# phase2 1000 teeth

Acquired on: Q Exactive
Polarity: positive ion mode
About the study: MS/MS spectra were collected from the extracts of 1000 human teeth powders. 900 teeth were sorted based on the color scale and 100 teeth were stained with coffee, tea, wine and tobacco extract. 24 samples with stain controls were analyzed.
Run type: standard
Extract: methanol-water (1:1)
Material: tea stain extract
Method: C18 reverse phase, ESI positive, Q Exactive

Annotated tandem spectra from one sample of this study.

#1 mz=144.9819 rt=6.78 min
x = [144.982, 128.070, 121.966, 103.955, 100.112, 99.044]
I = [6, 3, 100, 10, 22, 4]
No confident match or formula.

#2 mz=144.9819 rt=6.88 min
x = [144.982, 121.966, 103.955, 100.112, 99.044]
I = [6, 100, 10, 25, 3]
Unknown.

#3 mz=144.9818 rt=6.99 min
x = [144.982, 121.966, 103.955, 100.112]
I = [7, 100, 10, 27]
No annotation.

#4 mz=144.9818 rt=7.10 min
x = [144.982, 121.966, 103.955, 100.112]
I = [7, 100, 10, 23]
Unassigned.

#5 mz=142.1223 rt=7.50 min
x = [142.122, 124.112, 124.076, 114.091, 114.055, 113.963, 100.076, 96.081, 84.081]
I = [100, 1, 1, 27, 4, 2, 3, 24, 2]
The ion is C8H16NO+.

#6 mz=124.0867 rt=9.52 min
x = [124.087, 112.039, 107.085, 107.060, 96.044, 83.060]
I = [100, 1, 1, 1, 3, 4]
The ion is C6H10N3+.

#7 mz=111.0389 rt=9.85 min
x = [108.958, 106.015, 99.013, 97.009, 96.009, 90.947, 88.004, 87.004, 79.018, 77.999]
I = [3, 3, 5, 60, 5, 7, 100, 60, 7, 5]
Unassigned.

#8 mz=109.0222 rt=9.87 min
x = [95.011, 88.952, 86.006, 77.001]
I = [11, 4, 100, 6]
Not annotated.

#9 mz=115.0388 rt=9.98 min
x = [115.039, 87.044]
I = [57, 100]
The ion is C5H7O3+.
